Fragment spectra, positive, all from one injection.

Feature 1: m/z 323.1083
81.034 | 219 = C5H5O+
84.045 | 848 = C4H6NO+
96.044 | 129 = C5H6NO+
97.029 | 521 = C5H5O2+
130.050 | 999 = C5H8NO3+ loss of C6H11NO6
134.060 | 191 = C8H8NO+ loss of C3H11NO8
162.055 | 231 = C9H8NO2+ loss of C2H11NO7
206.045 | 114 = C10H8NO4+ loss of CH11NO5
208.061 | 693 = C10H10NO4+ loss of CH9NO5
225.087 | 225 = C10H13N2O4+ loss of CH6O5
252.050 | 121 = C11H10NO6+ loss of H9NO3
270.061 | 312 = C11H12NO7+ loss of 2 H2O + NH3
287.087 | 252 = C11H15N2O7+ loss of 2 H2O
323.108 | 289 = C11H19N2O9+ precursor
Ion C11H19N2O9+, likely [M+H]+ of C11H18N2O9; structure open. Observed at 1.9 min.

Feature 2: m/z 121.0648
77.039 | 16
83.025 | 33
91.054 | 356 = C7H7+ loss of CH2O
92.031 | 40
93.070 | 467 = C7H9+ loss of CO
95.049 | 290 = C6H7O+ loss of C2H2
103.054 | 481 = C8H7+ loss of H2O
105.045 | 36
111.044 | 15
121.065 | 999 = C8H9O+ precursor
The ion is C8H9O+. Possibly formed in the source. Observed at 1.9 min.

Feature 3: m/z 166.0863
80.050 | 119 = C5H6N+ loss of C4H6O2
87.044 | 72 = C4H7O2+ loss of C5H5N
95.049 | 78 = C6H7O+ loss of C3H5NO
96.052 | 96
108.044 | 77 = C6H6NO+ loss of C3H6O
120.052 | 106
120.081 | 179 = C8H10N+ loss of CH2O2
123.044 | 63 = C7H7O2+ loss of C2H5N
124.047 | 201
136.076 | 257 = C8H10NO+ loss of CH2O
138.091 | 48 = C8H12NO+ loss of CO
148.076 | 81 = C9H10NO+ loss of H2O
153.041 | 69
166.087 | 999 = C9H12NO2+ precursor
The ion is C9H12NO2+. Observed at 1.8 min.

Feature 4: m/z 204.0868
70.065 | 174 = C4H8N+ loss of C4H6O5
72.081 | 172 = C4H10N+ loss of C4H4O5
84.045 | 203 = C4H6NO+ loss of C4H8O4
96.044 | 179 = C5H6NO+ loss of C3H8O4
97.028 | 206 = C5H5O2+ loss of C3H9NO3
98.060 | 313 = C5H8NO+ loss of C3H6O4
112.076 | 254 = C6H10NO+ loss of C2H4O4
114.055 | 536 = C5H8NO2+ loss of C3H6O3
126.055 | 277 = C6H8NO2+ loss of C2H6O3
140.071 | 250 = C7H10NO2+ loss of CH2O2 + H2O
144.066 | 254 = C6H10NO3+ loss of C2H4O2
158.081 | 999 = C7H12NO3+ loss of CH2O2
186.076 | 135 = C8H12NO4+ loss of H2O
204.087 | 867 = C8H14NO5+ precursor
The ion is C8H14NO5+. Class: Carboxylic acids and derivatives. Possibly formed in the source. Observed at 1.8 min.

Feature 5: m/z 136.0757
80.050 | 44 = C5H6N+ loss of C3H4O
91.054 | 790 = C7H7+ loss of CH3NO
107.049 | 29
108.081 | 57 = C7H10N+ loss of CO
118.065 | 89 = C8H8N+ loss of H2O
119.049 | 335 = C8H7O+ loss of NH3
136.076 | 999 = C8H10NO+ precursor
The ion is C8H10NO+. Possibly formed in the source. Observed at 1.8 min.

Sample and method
Source: Solanum lycopersicum
Instrument: Q Exactive
Study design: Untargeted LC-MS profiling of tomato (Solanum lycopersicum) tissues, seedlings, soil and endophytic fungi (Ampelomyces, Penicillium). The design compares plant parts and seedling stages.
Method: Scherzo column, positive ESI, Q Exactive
Material: Mesocarp
Extract: methanol-water (1:1)
Study: Tomato Endophyte Positive Mode
Keywords: Tomato, Endophyte
